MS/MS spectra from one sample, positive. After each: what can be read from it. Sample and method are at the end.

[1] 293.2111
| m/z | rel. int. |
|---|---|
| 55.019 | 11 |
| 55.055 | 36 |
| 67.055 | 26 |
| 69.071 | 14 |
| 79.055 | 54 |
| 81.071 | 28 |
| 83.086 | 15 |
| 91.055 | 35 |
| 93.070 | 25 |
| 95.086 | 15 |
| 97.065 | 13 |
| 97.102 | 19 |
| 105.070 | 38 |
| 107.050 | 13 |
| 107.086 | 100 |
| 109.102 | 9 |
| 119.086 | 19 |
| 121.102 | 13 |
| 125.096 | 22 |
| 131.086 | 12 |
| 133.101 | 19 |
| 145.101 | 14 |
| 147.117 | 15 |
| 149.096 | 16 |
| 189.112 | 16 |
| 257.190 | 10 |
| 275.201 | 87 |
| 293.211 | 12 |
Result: Composition C18H29O3+; not identified further. Confidence 0.99. Energy setting: 27.5.
Assigned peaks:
- 293.211 = C18H29O3+ precursor
- 275.201 = C18H27O2+ (H2O lost)
- 257.190 = C18H25O+ (2 H2O lost)
- 149.096 = C10H13O+
- 147.117 = C11H15+
- 145.101 = C11H13+
- 133.101 = C10H13+
- 131.086 = C10H11+
- 125.096 = C8H13O+
- 121.102 = C9H13+
- 119.086 = C9H11+
- 109.102 = C8H13+
- 107.086 = C8H11+
- 107.050 = C7H7O+
- 105.070 = C8H9+
- 97.102 = C7H13+
- 97.065 = C6H9O+
- 95.086 = C7H11+
- 93.070 = C7H9+
- 91.055 = C7H7+
- 83.086 = C6H11+
- 81.071 = C6H9+
- 79.055 = C6H7+
- 69.071 = C5H9+
- 67.055 = C5H7+
- 55.055 = C4H7+
- 55.019 = C3H3O+

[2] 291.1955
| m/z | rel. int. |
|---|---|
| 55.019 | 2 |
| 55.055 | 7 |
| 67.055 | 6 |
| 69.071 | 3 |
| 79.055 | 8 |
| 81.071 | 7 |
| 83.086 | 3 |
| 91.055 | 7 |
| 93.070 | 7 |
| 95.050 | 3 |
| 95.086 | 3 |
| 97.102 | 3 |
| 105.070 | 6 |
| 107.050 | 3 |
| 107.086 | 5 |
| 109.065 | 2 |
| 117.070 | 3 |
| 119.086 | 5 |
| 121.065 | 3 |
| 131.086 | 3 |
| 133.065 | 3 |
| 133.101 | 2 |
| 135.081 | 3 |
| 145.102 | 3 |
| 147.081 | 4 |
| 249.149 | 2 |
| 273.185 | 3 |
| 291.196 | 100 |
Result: Composition C18H27O3+; not identified further. Confidence 1.00. Energy setting: 27.5.
Assigned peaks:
- 291.196 = C18H27O3+ precursor
- 273.185 = C18H25O2+ (H2O lost)
- 249.149 = C15H21O3+ (C3H6 lost)
- 147.081 = C10H11O+
- 145.102 = C11H13+
- 135.081 = C9H11O+
- 133.101 = C10H13+
- 133.065 = C9H9O+
- 131.086 = C10H11+
- 121.065 = C8H9O+
- 119.086 = C9H11+
- 117.070 = C9H9+
- 109.065 = C7H9O+
- 107.086 = C8H11+
- 107.050 = C7H7O+
- 105.070 = C8H9+
- 97.102 = C7H13+
- 95.086 = C7H11+
- 95.050 = C6H7O+
- 93.070 = C7H9+
- 91.055 = C7H7+
- 83.086 = C6H11+
- 81.071 = C6H9+
- 79.055 = C6H7+
- 69.071 = C5H9+
- 67.055 = C5H7+
- 55.055 = C4H7+
- 55.019 = C3H3O+

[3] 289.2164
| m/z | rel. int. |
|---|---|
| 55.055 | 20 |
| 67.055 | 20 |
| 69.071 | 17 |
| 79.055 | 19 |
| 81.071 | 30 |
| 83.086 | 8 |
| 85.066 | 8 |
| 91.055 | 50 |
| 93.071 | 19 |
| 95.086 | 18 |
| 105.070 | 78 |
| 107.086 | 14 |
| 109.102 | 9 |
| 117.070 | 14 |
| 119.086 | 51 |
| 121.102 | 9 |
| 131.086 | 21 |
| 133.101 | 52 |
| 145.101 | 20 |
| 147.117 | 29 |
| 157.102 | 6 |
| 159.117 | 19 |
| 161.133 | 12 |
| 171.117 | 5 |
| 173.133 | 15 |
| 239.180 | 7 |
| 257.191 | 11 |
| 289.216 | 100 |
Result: Composition C19H29O2+; not identified further. Confidence 1.00. Energy setting: 27.5.
Assigned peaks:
- 289.216 = C19H29O2+ precursor
- 257.191 = C18H25O+ (CH4O lost)
- 239.180 = C18H23+ (CH6O2 lost)
- 173.133 = C13H17+
- 171.117 = C13H15+
- 161.133 = C12H17+
- 159.117 = C12H15+
- 157.102 = C12H13+
- 147.117 = C11H15+
- 145.101 = C11H13+
- 133.101 = C10H13+
- 131.086 = C10H11+
- 121.102 = C9H13+
- 119.086 = C9H11+
- 117.070 = C9H9+
- 109.102 = C8H13+
- 107.086 = C8H11+
- 105.070 = C8H9+
- 95.086 = C7H11+
- 93.071 = C7H9+
- 91.055 = C7H7+
- 85.066 = C5H9O+
- 83.086 = C6H11+
- 81.071 = C6H9+
- 79.055 = C6H7+
- 69.071 = C5H9+
- 67.055 = C5H7+
- 55.055 = C4H7+

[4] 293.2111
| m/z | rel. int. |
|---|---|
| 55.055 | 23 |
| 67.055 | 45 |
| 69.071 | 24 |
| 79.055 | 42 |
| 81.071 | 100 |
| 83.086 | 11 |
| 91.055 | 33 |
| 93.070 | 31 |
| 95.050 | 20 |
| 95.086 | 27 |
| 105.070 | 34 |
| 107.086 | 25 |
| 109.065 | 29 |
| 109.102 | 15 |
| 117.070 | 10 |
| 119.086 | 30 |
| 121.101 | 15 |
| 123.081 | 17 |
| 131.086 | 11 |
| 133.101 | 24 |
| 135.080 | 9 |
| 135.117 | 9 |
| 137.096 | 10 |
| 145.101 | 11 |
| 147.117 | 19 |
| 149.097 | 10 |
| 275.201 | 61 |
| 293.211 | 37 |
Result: Composition C18H29O3+; not identified further. Confidence 1.00. Energy setting: 27.5.
Assigned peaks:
- 293.211 = C18H29O3+ precursor
- 275.201 = C18H27O2+ (H2O lost)
- 149.097 = C10H13O+
- 147.117 = C11H15+
- 145.101 = C11H13+
- 137.096 = C9H13O+
- 135.117 = C10H15+
- 135.080 = C9H11O+
- 133.101 = C10H13+
- 131.086 = C10H11+
- 123.081 = C8H11O+
- 121.101 = C9H13+
- 119.086 = C9H11+
- 117.070 = C9H9+
- 109.102 = C8H13+
- 109.065 = C7H9O+
- 107.086 = C8H11+
- 105.070 = C8H9+
- 95.086 = C7H11+
- 95.050 = C6H7O+
- 93.070 = C7H9+
- 91.055 = C7H7+
- 83.086 = C6H11+
- 81.071 = C6H9+
- 79.055 = C6H7+
- 69.071 = C5H9+
- 67.055 = C5H7+
- 55.055 = C4H7+

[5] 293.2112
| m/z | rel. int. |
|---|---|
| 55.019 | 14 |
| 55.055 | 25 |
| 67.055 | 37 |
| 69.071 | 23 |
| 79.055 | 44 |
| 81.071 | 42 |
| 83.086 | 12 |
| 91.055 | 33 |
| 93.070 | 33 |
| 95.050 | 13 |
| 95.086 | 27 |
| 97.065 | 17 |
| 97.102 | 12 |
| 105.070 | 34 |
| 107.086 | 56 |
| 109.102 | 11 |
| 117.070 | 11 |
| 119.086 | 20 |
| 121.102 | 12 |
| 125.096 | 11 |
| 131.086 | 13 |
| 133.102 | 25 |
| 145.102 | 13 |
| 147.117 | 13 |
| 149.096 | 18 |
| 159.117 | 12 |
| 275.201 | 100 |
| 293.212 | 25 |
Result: Composition C18H29O3+; not identified further. Likely class: Fatty Acyls. Confidence 1.00. Energy setting: 27.5.
Assigned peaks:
- 293.212 = C18H29O3+ precursor
- 275.201 = C18H27O2+ (H2O lost)
- 159.117 = C12H15+
- 149.096 = C10H13O+
- 147.117 = C11H15+
- 145.102 = C11H13+
- 133.102 = C10H13+
- 131.086 = C10H11+
- 125.096 = C8H13O+
- 121.102 = C9H13+
- 119.086 = C9H11+
- 117.070 = C9H9+
- 109.102 = C8H13+
- 107.086 = C8H11+
- 105.070 = C8H9+
- 97.102 = C7H13+
- 97.065 = C6H9O+
- 95.086 = C7H11+
- 95.050 = C6H7O+
- 93.070 = C7H9+
- 91.055 = C7H7+
- 83.086 = C6H11+
- 81.071 = C6H9+
- 79.055 = C6H7+
- 69.071 = C5H9+
- 67.055 = C5H7+
- 55.055 = C4H7+
- 55.019 = C3H3O+

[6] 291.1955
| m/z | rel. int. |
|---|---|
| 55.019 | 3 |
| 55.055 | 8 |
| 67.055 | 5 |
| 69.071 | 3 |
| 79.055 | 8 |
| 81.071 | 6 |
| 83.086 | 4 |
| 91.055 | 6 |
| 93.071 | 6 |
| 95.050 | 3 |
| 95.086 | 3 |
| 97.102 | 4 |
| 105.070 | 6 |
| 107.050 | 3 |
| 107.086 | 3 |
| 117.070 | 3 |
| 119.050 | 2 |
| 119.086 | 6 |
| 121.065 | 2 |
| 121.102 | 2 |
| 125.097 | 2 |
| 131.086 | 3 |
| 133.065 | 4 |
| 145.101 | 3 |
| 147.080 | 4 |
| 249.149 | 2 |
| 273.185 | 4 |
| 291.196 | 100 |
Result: Composition C18H27O3+; not identified further. Confidence 1.00. Energy setting: 27.5.
Assigned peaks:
- 291.196 = C18H27O3+ precursor
- 273.185 = C18H25O2+ (H2O lost)
- 249.149 = C15H21O3+ (C3H6 lost)
- 147.080 = C10H11O+
- 145.101 = C11H13+
- 133.065 = C9H9O+
- 131.086 = C10H11+
- 125.097 = C8H13O+
- 121.102 = C9H13+
- 121.065 = C8H9O+
- 119.086 = C9H11+
- 119.050 = C8H7O+
- 117.070 = C9H9+
- 107.086 = C8H11+
- 107.050 = C7H7O+
- 105.070 = C8H9+
- 97.102 = C7H13+
- 95.086 = C7H11+
- 95.050 = C6H7O+
- 93.071 = C7H9+
- 91.055 = C7H7+
- 83.086 = C6H11+
- 81.071 = C6H9+
- 79.055 = C6H7+
- 69.071 = C5H9+
- 67.055 = C5H7+
- 55.055 = C4H7+
- 55.019 = C3H3O+

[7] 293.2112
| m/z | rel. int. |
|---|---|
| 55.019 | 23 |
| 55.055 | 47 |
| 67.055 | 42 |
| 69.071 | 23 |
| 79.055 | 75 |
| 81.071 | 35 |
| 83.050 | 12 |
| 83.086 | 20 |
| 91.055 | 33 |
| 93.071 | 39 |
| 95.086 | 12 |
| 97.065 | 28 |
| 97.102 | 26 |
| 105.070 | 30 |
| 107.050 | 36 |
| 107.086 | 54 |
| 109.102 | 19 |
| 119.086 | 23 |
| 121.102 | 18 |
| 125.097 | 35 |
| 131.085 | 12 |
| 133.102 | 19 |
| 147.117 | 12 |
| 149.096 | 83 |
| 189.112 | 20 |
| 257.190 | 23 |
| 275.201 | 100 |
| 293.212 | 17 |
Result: Composition C18H29O3+; not identified further. Likely class: Fatty Acyls. Confidence 1.00. Energy setting: 27.5.
Assigned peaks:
- 293.212 = C18H29O3+ precursor
- 275.201 = C18H27O2+ (H2O lost)
- 257.190 = C18H25O+ (2 H2O lost)
- 149.096 = C10H13O+
- 147.117 = C11H15+
- 133.102 = C10H13+
- 131.085 = C10H11+
- 125.097 = C8H13O+
- 121.102 = C9H13+
- 119.086 = C9H11+
- 109.102 = C8H13+
- 107.086 = C8H11+
- 107.050 = C7H7O+
- 105.070 = C8H9+
- 97.102 = C7H13+
- 97.065 = C6H9O+
- 95.086 = C7H11+
- 93.071 = C7H9+
- 91.055 = C7H7+
- 83.086 = C6H11+
- 83.050 = C5H7O+
- 81.071 = C6H9+
- 79.055 = C6H7+
- 69.071 = C5H9+
- 67.055 = C5H7+
- 55.055 = C4H7+
- 55.019 = C3H3O+

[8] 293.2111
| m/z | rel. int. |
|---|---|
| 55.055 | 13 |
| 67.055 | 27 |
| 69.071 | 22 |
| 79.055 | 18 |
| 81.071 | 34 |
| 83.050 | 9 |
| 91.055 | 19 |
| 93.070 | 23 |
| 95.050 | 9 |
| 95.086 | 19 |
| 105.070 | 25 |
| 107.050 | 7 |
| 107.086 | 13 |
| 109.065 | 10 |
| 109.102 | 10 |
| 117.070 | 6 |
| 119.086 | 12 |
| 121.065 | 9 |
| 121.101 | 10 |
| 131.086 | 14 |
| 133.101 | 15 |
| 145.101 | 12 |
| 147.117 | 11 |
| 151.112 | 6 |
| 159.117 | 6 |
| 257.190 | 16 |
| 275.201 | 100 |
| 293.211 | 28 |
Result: Likely formula C18H28O3 ([M+H]+, ion C18H29O3+). Likely class: Fatty Acyls. Confidence 0.82. Energy setting: 27.5.
Assigned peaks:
- 293.211 = C18H29O3+ precursor
- 275.201 = C18H27O2+ (H2O lost)
- 257.190 = C18H25O+ (2 H2O lost)
- 159.117 = C12H15+
- 151.112 = C10H15O+
- 147.117 = C11H15+
- 145.101 = C11H13+
- 133.101 = C10H13+
- 131.086 = C10H11+
- 121.101 = C9H13+
- 121.065 = C8H9O+
- 119.086 = C9H11+
- 117.070 = C9H9+
- 109.102 = C8H13+
- 109.065 = C7H9O+
- 107.086 = C8H11+
- 107.050 = C7H7O+
- 105.070 = C8H9+
- 95.086 = C7H11+
- 95.050 = C6H7O+
- 93.070 = C7H9+
- 91.055 = C7H7+
- 83.050 = C5H7O+
- 81.071 = C6H9+
- 79.055 = C6H7+
- 69.071 = C5H9+
- 67.055 = C5H7+
- 55.055 = C4H7+

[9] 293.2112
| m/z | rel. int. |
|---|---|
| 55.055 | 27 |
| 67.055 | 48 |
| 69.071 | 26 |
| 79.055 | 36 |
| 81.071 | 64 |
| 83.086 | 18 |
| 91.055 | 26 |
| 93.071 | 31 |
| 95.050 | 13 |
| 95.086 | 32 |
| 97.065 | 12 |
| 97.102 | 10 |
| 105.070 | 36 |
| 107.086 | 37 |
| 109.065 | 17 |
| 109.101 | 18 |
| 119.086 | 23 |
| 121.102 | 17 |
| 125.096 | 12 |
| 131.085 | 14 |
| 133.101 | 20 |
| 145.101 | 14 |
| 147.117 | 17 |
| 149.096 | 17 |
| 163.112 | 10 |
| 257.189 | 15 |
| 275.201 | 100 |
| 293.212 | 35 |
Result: Composition C18H29O3+; not identified further. Likely class: Fatty Acyls. Confidence 1.00. Energy setting: 27.5.
Assigned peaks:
- 293.212 = C18H29O3+ precursor
- 275.201 = C18H27O2+ (H2O lost)
- 163.112 = C11H15O+
- 149.096 = C10H13O+
- 147.117 = C11H15+
- 145.101 = C11H13+
- 133.101 = C10H13+
- 131.085 = C10H11+
- 125.096 = C8H13O+
- 121.102 = C9H13+
- 119.086 = C9H11+
- 109.101 = C8H13+
- 109.065 = C7H9O+
- 107.086 = C8H11+
- 105.070 = C8H9+
- 97.102 = C7H13+
- 97.065 = C6H9O+
- 95.086 = C7H11+
- 95.050 = C6H7O+
- 93.071 = C7H9+
- 91.055 = C7H7+
- 83.086 = C6H11+
- 81.071 = C6H9+
- 79.055 = C6H7+
- 69.071 = C5H9+
- 67.055 = C5H7+
- 55.055 = C4H7+

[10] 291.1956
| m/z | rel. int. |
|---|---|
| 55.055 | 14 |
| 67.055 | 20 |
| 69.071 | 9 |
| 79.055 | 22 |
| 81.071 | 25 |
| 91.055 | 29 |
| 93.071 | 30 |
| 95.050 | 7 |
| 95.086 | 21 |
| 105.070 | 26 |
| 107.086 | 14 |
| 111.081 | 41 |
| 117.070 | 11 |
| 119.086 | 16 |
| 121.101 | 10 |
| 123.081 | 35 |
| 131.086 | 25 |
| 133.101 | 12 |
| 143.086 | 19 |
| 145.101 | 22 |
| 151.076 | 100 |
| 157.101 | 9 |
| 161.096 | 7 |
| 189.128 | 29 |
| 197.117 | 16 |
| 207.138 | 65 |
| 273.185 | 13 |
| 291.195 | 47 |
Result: Composition C18H27O3+; not identified further. Confidence 0.99. Energy setting: 27.5.
Assigned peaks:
- 291.195 = C18H27O3+ precursor
- 273.185 = C18H25O2+ (H2O lost)
- 207.138 = C13H19O2+ (C5H8O lost)
- 197.117 = C11H17O3+ (C7H10 lost)
- 189.128 = C13H17O+
- 161.096 = C11H13O+
- 157.101 = C12H13+
- 151.076 = C9H11O2+
- 145.101 = C11H13+
- 143.086 = C11H11+
- 133.101 = C10H13+
- 131.086 = C10H11+
- 123.081 = C8H11O+
- 121.101 = C9H13+
- 119.086 = C9H11+
- 117.070 = C9H9+
- 111.081 = C7H11O+
- 107.086 = C8H11+
- 105.070 = C8H9+
- 95.086 = C7H11+
- 95.050 = C6H7O+
- 93.071 = C7H9+
- 91.055 = C7H7+
- 81.071 = C6H9+
- 79.055 = C6H7+
- 69.071 = C5H9+
- 67.055 = C5H7+
- 55.055 = C4H7+

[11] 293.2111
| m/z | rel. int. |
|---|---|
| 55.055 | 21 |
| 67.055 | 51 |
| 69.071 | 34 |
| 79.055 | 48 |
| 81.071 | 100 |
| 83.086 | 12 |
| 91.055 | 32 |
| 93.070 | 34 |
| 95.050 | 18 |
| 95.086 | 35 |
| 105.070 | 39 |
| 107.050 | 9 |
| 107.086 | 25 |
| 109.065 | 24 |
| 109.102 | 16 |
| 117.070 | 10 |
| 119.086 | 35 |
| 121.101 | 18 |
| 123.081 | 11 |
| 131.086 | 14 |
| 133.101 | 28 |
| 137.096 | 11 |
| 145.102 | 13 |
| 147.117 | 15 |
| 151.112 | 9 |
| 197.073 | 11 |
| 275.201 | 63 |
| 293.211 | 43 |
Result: Composition C18H29O3+; not identified further. Likely class: Fatty Acyls. Confidence 1.00. Energy setting: 27.5.
Assigned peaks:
- 293.211 = C18H29O3+ precursor
- 275.201 = C18H27O2+ (H2O lost)
- 151.112 = C10H15O+
- 147.117 = C11H15+
- 145.102 = C11H13+
- 137.096 = C9H13O+
- 133.101 = C10H13+
- 131.086 = C10H11+
- 123.081 = C8H11O+
- 121.101 = C9H13+
- 119.086 = C9H11+
- 117.070 = C9H9+
- 109.102 = C8H13+
- 109.065 = C7H9O+
- 107.086 = C8H11+
- 107.050 = C7H7O+
- 105.070 = C8H9+
- 95.086 = C7H11+
- 95.050 = C6H7O+
- 93.070 = C7H9+
- 91.055 = C7H7+
- 83.086 = C6H11+
- 81.071 = C6H9+
- 79.055 = C6H7+
- 69.071 = C5H9+
- 67.055 = C5H7+
- 55.055 = C4H7+

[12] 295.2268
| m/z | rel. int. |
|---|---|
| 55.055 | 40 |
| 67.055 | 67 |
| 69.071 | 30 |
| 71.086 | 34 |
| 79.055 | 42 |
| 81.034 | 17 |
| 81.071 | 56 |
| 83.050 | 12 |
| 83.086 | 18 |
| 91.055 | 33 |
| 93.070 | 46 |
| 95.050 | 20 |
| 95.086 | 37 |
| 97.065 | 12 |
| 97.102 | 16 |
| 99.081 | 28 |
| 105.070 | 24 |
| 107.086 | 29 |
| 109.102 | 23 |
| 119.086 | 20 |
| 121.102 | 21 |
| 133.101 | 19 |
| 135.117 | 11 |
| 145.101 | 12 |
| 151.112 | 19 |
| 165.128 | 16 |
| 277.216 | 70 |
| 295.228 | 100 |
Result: Composition C18H31O3+; not identified further. Confidence 1.00. Energy setting: 27.5.
Assigned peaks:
- 295.228 = C18H31O3+ precursor
- 277.216 = C18H29O2+ (H2O lost)
- 165.128 = C11H17O+
- 151.112 = C10H15O+
- 145.101 = C11H13+
- 135.117 = C10H15+
- 133.101 = C10H13+
- 121.102 = C9H13+
- 119.086 = C9H11+
- 109.102 = C8H13+
- 107.086 = C8H11+
- 105.070 = C8H9+
- 99.081 = C6H11O+
- 97.102 = C7H13+
- 97.065 = C6H9O+
- 95.086 = C7H11+
- 95.050 = C6H7O+
- 93.070 = C7H9+
- 91.055 = C7H7+
- 83.086 = C6H11+
- 83.050 = C5H7O+
- 81.071 = C6H9+
- 81.034 = C5H5O+
- 79.055 = C6H7+
- 71.086 = C5H11+
- 69.071 = C5H9+
- 67.055 = C5H7+
- 55.055 = C4H7+

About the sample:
Organism listed for the study: Toxicodendron succedaneum
Mass spectrometer: Q Exactive
Project: Reference metabolome of Toxicodendron succedaneum, several tissues, redundant spectra removed
